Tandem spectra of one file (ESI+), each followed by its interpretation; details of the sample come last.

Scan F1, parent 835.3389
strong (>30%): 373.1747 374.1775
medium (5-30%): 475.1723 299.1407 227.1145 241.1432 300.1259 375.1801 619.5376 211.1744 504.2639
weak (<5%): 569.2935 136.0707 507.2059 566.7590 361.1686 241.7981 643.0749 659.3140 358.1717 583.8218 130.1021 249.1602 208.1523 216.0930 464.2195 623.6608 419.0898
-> Unknown. It comes off at 408 s.

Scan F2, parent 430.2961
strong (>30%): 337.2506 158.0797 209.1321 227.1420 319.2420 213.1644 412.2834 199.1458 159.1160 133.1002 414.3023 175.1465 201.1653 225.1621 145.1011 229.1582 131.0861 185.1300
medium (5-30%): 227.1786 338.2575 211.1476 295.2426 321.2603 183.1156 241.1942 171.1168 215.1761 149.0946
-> The ion is C26H40NO4+. It comes off at 390 s.
Peak assignments: 131.0861: C10H11+; 133.1002: C10H13+; 145.1011: C11H13+; 149.0946: C10H13O+; 158.0797: C7H12NO3+; 159.1160: C12H15+; 171.1168: C13H15+; 175.1465: C13H19+; 183.1156: C14H15+; 209.1321: C16H17+; 211.1476: C16H19+; 213.1644: C16H21+; 225.1621: C17H21+; 227.1420: C16H19O+; 227.1786: C17H23+; 229.1582: C16H21O+; 241.1942: C18H25+; 295.2426: C22H31+; 319.2420: C24H31+; 337.2506: C24H33O+ loss of C2H7NO3; 338.2575: C24H34O+•; 412.2834: C26H38NO3+ loss of H2O

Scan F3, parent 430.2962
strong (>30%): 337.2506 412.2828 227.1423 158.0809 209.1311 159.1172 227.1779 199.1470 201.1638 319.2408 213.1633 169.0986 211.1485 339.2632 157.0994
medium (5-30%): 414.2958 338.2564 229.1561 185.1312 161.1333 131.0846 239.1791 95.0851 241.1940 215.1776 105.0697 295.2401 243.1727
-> The ion is C26H40NO4+. It comes off at 388 s.
Peak assignments: 95.0851: C7H11+; 105.0697: C8H9+; 131.0846: C10H11+; 158.0809: C7H12NO3+; 159.1172: C12H15+; 161.1333: C12H17+; 185.1312: C14H17+; 199.1470: C15H19+; 201.1638: C15H21+; 209.1311: C16H17+; 211.1485: C16H19+; 213.1633: C16H21+; 215.1776: C16H23+; 227.1423: C16H19O+; 227.1779: C17H23+; 239.1791: C18H23+; 241.1940: C18H25+; 243.1727: C17H23O+; 295.2401: C22H31+; 319.2408: C24H31+; 337.2506: C24H33O+ loss of C2H7NO3; 412.2828: C26H38NO3+ loss of H2O

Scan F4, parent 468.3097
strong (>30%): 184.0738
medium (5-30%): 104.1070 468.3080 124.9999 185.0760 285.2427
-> Lipid: LPC 14:0 (C22H46NO7P, [M+H]+). It comes off at 492 s.
Peak assignments: 104.1070: C5H14NO+; 124.9999: C2H6O4P+; 184.0738: C5H15NO4P+; 285.2427: C17H33O3+; 468.3080: C22H47NO7P+ precursor

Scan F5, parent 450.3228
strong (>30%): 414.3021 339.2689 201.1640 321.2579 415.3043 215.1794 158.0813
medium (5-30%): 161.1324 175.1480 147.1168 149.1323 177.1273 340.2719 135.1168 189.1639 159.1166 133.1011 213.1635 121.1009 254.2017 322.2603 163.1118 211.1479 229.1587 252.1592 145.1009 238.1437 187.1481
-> The ion is C26H44NO5+. Possibly formed in the source. It comes off at 435 s.
Peak assignments: 121.1009: C9H13+; 133.1011: C10H13+; 135.1168: C10H15+; 145.1009: C11H13+; 147.1168: C11H15+; 149.1323: C11H17+; 158.0813: C7H12NO3+; 159.1166: C12H15+; 161.1324: C12H17+; 163.1118: C11H15O+; 175.1480: C13H19+; 177.1273: C12H17O+; 187.1481: C14H19+; 189.1639: C14H21+; 201.1640: C15H21+; 211.1479: C16H19+; 213.1635: C16H21+; 215.1794: C16H23+; 229.1587: C16H21O+; 238.1437: C13H20NO3+; 252.1592: C14H22NO3+; 254.2017: C19H26+•; 321.2579: C24H33+; 339.2689: C24H35O+; 414.3021: C26H40NO3+ loss of 2 H2O

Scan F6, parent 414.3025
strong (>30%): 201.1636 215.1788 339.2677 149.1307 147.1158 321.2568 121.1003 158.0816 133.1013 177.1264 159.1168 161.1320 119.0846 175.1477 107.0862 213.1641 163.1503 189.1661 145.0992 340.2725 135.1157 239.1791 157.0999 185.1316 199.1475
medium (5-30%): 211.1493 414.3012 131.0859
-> The ion is C26H40NO3+. Class: Steroids and steroid derivatives. Possibly formed in the source. It comes off at 435 s.
Peak assignments: 107.0862: C8H11+; 119.0846: C9H11+; 121.1003: C9H13+; 131.0859: C10H11+; 133.1013: C10H13+; 135.1157: C10H15+; 147.1158: C11H15+; 157.0999: C12H13+; 158.0816: C7H12NO3+; 159.1168: C12H15+; 161.1320: C12H17+; 175.1477: C13H19+; 177.1264: C12H17O+; 185.1316: C14H17+; 199.1475: C15H19+; 201.1636: C15H21+; 211.1493: C16H19+; 213.1641: C16H21+; 215.1788: C16H23+; 239.1791: C18H23+; 321.2568: C24H33+ loss of C2H7NO3; 339.2677: C24H35O+ loss of C2H5NO2; 414.3012: C26H40NO3+ precursor

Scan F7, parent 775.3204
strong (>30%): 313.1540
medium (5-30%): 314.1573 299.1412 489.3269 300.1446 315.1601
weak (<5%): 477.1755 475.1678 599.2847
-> Ion C40H47N4O12+, likely [M+H]+ of C40H46N4O12; structure open. It comes off at 464 s.
Peak assignments: 299.1412: C22H19O+; 313.1540: C18H21N2O3+; 489.3269: C35H41N2+; 599.2847: C34H39N4O6+

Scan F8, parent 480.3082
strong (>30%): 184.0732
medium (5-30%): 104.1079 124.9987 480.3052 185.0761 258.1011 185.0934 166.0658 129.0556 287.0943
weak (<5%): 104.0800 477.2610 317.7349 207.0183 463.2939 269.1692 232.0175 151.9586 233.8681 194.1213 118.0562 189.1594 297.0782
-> Level 3: LPC 15:1 | C23H46NO7P | [M+H]+. Double-bond position and branching are not determined. It comes off at 489 s.
Peak assignments: 104.1079: C5H14NO+; 124.9987: C2H6O4P+; 166.0658: C12H8N+; 184.0732: C5H15NO4P+; 185.0934: C6H18O4P+; 480.3052: C23H47NO7P+ precursor

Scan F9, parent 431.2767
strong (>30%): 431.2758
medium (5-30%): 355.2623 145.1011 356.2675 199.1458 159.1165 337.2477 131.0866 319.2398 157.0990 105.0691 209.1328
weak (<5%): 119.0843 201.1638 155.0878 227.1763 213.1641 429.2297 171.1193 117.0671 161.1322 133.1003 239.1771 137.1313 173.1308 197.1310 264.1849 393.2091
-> [M+Na]+ of C24H40O5: Muricholic acid, CC(CCC(=O)O)C1CCC2C3C(O)C(O)C4CC(O)CCC4(C)C3CCC12C, or an isomer much like it. It comes off at 427 s.
Peak assignments: 105.0691: C8H9+; 119.0843: C9H11+; 133.1003: C10H13+; 137.1313: C10H17+; 145.1011: C11H13+; 159.1165: C12H15+; 161.1322: C12H17+; 201.1638: C15H21+; 209.1328: C16H17+; 213.1641: C16H21+; 337.2477: C22H34NaO+ loss of C2H6O4; 431.2758: C24H40NaO5+ precursor
Chance of each structure for C24H40O5 [M+Na]+: cholic acid, CC(CCC(=O)O)C1CCC2C3C(O)CC4CC(O)CCC4(C)C3CC(O)C12C: 0.21; Muricholic acid, CC(CCC(=O)O)C1CCC2C3C(O)C(O)C4CC(O)CCC4(C)C3CCC12C: 0.15; 1,3,12-Trihydroxycholan-24-oic acid, CC(CCC(=O)O)C1CCC2C3CCC4CC(O)CC(O)C4(C)C3CC(O)C12C: 0.14; CC(CCC(=O)O)C1CCC2C3C(O)CC4CC(O)CCC4(C)C3C(O)CC12C: 0.07; 3a,4b,7a-trihydroxy-5b-cholanoic acid, CC(CCC(=O)O)C1CCC2C3C(O)CC4C(O)C(O)CCC4(C)C3CCC12C: 0.06; not listed: 0.37

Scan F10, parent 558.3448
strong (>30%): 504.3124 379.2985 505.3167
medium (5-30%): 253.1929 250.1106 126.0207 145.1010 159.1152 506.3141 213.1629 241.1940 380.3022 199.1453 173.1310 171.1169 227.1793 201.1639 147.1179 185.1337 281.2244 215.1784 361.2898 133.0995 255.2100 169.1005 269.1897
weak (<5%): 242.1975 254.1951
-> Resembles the [M+H]+ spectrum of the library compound (CC(CCC(=O)NCCS(=O)(=O)O)C1C(O)CC2C3C(O)CC4CC(O)CCC4(C)C3CCC21C, m/z 516.2990); the precursor differs by +C3H6. 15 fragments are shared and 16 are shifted. That gives C29H51NO7S ([M+H]+). The link is tentative. It comes off at 414 s.
Peak assignments: 126.0207: C2H8NO3S+; 145.1010: C11H13+; 171.1169: C13H15+; 173.1310: C13H17+; 201.1639: C15H21+; 213.1629: C16H21+; 215.1784: C16H23+; 227.1793: C17H23+; 241.1940: C18H25+; 250.1106: C10H20NO4S+; 253.1929: C19H25+; 255.2100: C19H27+; 269.1897: C19H25O+; 281.2244: C21H29+; 379.2985: C27H39O+; 504.3124: C29H46NO4S+ loss of 3 H2O

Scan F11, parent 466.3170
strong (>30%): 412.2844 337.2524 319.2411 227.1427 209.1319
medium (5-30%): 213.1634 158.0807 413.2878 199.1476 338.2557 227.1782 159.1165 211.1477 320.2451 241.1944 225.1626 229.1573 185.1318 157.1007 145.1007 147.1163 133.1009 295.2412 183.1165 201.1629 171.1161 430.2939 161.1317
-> [M+H]+ of glycocholic acid (C26H43NO6); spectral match. CC(CCC(=O)NCC(=O)O)C1CCC2C3C(O)CC4CC(O)CCC4(C)C3CC(O)C12C. It comes off at 395 s.
Peak assignments: 133.1009: C10H13+; 145.1007: C11H13+; 147.1163: C11H15+; 157.1007: C12H13+; 158.0807: C7H12NO3+ (*C(C)CCC(=O)NCC(=O)O); 159.1165: C12H15+; 161.1317: C12H17+; 171.1161: C13H15+; 183.1165: C14H15+; 185.1318: C14H17+; 199.1476: C15H19+; 201.1629: C15H21+; 209.1319: C16H17+; 211.1477: C16H19+; 213.1634: C16H21+; 225.1626: C17H21+; 227.1427: C16H19O+; 227.1782: C17H23+; 229.1573: C16H21O+; 241.1944: C18H25+; 319.2411: C24H31+; 337.2524: C24H33O+; 412.2844: C26H38NO3+ loss of 3 H2O

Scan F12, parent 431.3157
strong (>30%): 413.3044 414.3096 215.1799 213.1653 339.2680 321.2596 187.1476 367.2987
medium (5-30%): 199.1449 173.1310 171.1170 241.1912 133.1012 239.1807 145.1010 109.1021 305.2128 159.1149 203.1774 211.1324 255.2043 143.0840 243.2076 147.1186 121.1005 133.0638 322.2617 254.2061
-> The ion is C27H43O4+. It comes off at 459 s.
Peak assignments: 109.1021: C8H13+; 121.1005: C9H13+; 133.0638: C9H9O+; 133.1012: C10H13+; 143.0840: C11H11+; 145.1010: C11H13+; 171.1170: C13H15+; 173.1310: C13H17+; 187.1476: C14H19+; 203.1774: C15H23+; 211.1324: C12H19O3+; 215.1799: C16H23+; 239.1807: C18H23+; 305.2128: C19H29O3+; 339.2680: C24H35O+ loss of C3H8O3; 367.2987: C26H39O+ loss of CH2O2 + H2O; 413.3044: C27H41O3+ loss of H2O

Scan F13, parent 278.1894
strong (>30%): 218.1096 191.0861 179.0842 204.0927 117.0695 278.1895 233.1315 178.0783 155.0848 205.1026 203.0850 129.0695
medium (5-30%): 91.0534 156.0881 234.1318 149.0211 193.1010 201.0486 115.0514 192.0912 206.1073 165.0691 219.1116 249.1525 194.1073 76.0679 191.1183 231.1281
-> The ion is C20H24N+. It comes off at 402 s.
Peak assignments: 91.0534: C7H7+; 117.0695: C9H9+; 129.0695: C10H9+; 155.0848: C12H11+; 165.0691: C13H9+; 178.0783: C14H10+•; 179.0842: C14H11+ loss of C6H13N; 191.0861: C15H11+ loss of C5H13N; 193.1010: C15H13+ loss of C5H11N; 194.1073: C15H14+•; 204.0927: C16H12+•; 206.1073: C16H14+•; 218.1096: C17H14+•; 233.1315: C18H17+ loss of C2H7N; 249.1525: C18H19N+•; 278.1895: C20H24N+ precursor

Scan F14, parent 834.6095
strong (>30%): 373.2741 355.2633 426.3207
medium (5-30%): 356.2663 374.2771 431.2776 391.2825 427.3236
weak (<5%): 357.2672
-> The ion is C48H84NO10+. It comes off at 426 s.
Peak assignments: 355.2633: C24H35O2+; 373.2741: C24H37O3+; 391.2825: C24H39O4+; 426.3207: C24H44NO5+; 431.2776: C26H39O5+

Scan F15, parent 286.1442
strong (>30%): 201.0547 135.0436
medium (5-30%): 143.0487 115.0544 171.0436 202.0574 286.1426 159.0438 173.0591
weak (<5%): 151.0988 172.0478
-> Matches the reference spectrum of Piperine. Formula C17H19NO3, ion [M+H]+, structure O=C(C=CC=Cc1ccc2c(c1)OCO2)N1CCCCC1. It comes off at 455 s.
Peak assignments: 115.0544: C9H7+; 135.0436: C8H7O2+; 143.0487: C10H7O+; 159.0438: C10H7O2+; 171.0436: C11H7O2+; 173.0591: C11H9O2+ (*C=CC=Cc1ccc2c(c1)OCO2); 201.0547: C12H9O3+ (*C(=O)C=CC=Cc1ccc2c(c1)OCO2); 286.1426: C17H20NO3+ precursor

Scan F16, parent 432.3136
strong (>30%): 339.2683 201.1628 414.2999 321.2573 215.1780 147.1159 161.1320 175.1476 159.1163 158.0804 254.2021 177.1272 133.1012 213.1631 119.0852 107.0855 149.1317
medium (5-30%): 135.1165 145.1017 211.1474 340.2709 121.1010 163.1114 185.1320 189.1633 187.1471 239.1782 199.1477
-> The ion is C26H42NO4+. Possibly formed in the source. It comes off at 435 s.
Peak assignments: 107.0855: C8H11+; 119.0852: C9H11+; 121.1010: C9H13+; 133.1012: C10H13+; 135.1165: C10H15+; 145.1017: C11H13+; 147.1159: C11H15+; 149.1317: C11H17+; 158.0804: C7H12NO3+; 159.1163: C12H15+; 161.1320: C12H17+; 163.1114: C11H15O+; 175.1476: C13H19+; 177.1272: C12H17O+; 185.1320: C14H17+; 187.1471: C14H19+; 189.1633: C14H21+; 199.1477: C15H19+; 201.1628: C15H21+; 211.1474: C16H19+; 213.1631: C16H21+; 215.1780: C16H23+; 239.1782: C18H23+; 254.2021: C19H26+•; 321.2573: C24H33+; 339.2683: C24H35O+ loss of C2H7NO3; 414.2999: C26H40NO3+ loss of H2O

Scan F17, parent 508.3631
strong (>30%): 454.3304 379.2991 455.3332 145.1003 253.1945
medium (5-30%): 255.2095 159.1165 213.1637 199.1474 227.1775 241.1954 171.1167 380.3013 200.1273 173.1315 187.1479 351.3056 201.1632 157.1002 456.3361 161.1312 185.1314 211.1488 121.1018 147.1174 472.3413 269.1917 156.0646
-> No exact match. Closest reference: Anhydroscymnol, CC(CCC1OCC1CO)C1CCC2C3C(O)CC4CC(O)CCC4(C)C3CC(O)C12C ([M+H]+ 451.3418), shifted by +57.0215 (+C2H3NO). 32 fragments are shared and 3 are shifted. Formula C29H49NO6, [M+H]+. The formula is firmer than the structure. It comes off at 452 s.
Peak assignments: 145.1003: C11H13+; 147.1174: C11H15+; 157.1002: C12H13+; 159.1165: C12H15+; 161.1312: C12H17+; 171.1167: C13H15+; 173.1315: C13H17+; 185.1314: C14H17+; 187.1479: C14H19+; 199.1474: C15H19+; 201.1632: C15H21+; 211.1488: C16H19+; 213.1637: C16H21+; 227.1775: C17H23+; 253.1945: C19H25+; 255.2095: C19H27+; 379.2991: C27H39O+; 454.3304: C29H44NO3+ loss of 3 H2O; 472.3413: C29H46NO4+ loss of 2 H2O

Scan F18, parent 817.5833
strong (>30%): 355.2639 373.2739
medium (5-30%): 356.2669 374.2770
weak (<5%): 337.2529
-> The ion is C48H81O10+. It comes off at 426 s.
Peak assignments: 337.2529: C24H33O+; 355.2639: C24H35O2+; 373.2739: C24H37O3+
Chance of each structure for C24H40O5 [2M+H]+: cholic acid, CC(CCC(=O)O)C1CCC2C3C(O)CC4CC(O)CCC4(C)C3CC(O)C12C: 0.30; not listed: 0.70

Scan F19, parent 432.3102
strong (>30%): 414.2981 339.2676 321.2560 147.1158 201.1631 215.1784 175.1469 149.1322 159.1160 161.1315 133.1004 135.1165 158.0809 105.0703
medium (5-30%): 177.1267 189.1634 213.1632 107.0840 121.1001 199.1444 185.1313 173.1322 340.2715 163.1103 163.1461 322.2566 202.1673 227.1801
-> The ion is C26H42NO4+. It comes off at 403 s.
Peak assignments: 105.0703: C8H9+; 121.1001: C9H13+; 133.1004: C10H13+; 135.1165: C10H15+; 147.1158: C11H15+; 149.1322: C11H17+; 158.0809: C7H12NO3+; 159.1160: C12H15+; 161.1315: C12H17+; 163.1103: C11H15O+; 173.1322: C13H17+; 175.1469: C13H19+; 177.1267: C12H17O+; 185.1313: C14H17+; 189.1634: C14H21+; 201.1631: C15H21+; 213.1632: C16H21+; 215.1784: C16H23+; 227.1801: C17H23+; 321.2560: C24H33+; 339.2676: C24H35O+ loss of C2H7NO3; 414.2981: C26H40NO3+ loss of H2O

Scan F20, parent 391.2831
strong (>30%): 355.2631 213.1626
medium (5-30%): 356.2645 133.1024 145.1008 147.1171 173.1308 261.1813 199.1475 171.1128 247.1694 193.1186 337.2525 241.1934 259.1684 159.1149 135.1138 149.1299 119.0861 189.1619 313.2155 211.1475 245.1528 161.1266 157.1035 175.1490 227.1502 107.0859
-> The ion is C24H39O4+. It comes off at 429 s.
Peak assignments: 107.0859: C8H11+; 119.0861: C9H11+; 145.1008: C11H13+; 147.1171: C11H15+; 173.1308: C13H17+; 175.1490: C13H19+; 199.1475: C15H19+; 211.1475: C16H19+; 213.1626: C16H21+; 241.1934: C18H25+; 245.1528: C16H21O2+; 247.1694: C16H23O2+; 259.1684: C17H23O2+; 313.2155: C21H29O2+ loss of C3H10O2; 337.2525: C24H33O+ loss of 3 H2O; 355.2631: C24H35O2+ loss of 2 H2O

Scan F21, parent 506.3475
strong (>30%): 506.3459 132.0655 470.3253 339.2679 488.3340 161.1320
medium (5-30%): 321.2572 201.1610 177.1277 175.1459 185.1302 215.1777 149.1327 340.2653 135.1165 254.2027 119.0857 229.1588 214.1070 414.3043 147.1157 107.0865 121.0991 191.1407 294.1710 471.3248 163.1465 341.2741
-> Level 3: related to the [M+H]+ ion of Ser-CDCA, CC(CCC(=O)NC(CO)C(=O)O)C1CCC2C3C(O)CC4CC(O)CCC4(C)C3CCC12C, with +C2H2 (+26.0157 Da). (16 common, 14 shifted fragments) So [M+H]+ of C29H47NO6. Treat the relationship as a lead only. It comes off at 419 s.
Peak assignments: 119.0857: C9H11+; 132.0655: C5H10NO3+; 135.1165: C10H15+; 147.1157: C11H15+; 149.1327: C11H17+; 161.1320: C12H17+; 177.1277: C12H17O+; 214.1070: C10H16NO4+; 215.1777: C16H23+; 229.1588: C16H21O+; 294.1710: C16H24NO4+; 339.2679: C24H35O+; 470.3253: C29H44NO4+ loss of 2 H2O; 488.3340: C29H46NO5+ loss of H2O; 506.3459: C29H48NO6+ precursor

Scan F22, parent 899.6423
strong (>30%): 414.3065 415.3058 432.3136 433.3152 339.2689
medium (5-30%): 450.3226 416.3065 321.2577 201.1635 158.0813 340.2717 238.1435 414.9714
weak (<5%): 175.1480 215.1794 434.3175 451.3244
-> The ion is C52H87N2O10+. It comes off at 435 s.
Peak assignments: 158.0813: C7H12NO3+; 175.1480: C13H19+; 201.1635: C15H21+; 215.1794: C16H23+; 238.1435: C13H20NO3+; 321.2577: C24H33+; 339.2689: C24H35O+; 415.3058: C23H43O6+; 432.3136: C29H40N2O+•

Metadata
Organisms in the study include: Homo sapiens, Rattus norvegicus
Acquired on: maXis
Preparation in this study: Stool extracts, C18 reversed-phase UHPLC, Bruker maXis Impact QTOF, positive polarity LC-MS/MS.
Material: stool
Method: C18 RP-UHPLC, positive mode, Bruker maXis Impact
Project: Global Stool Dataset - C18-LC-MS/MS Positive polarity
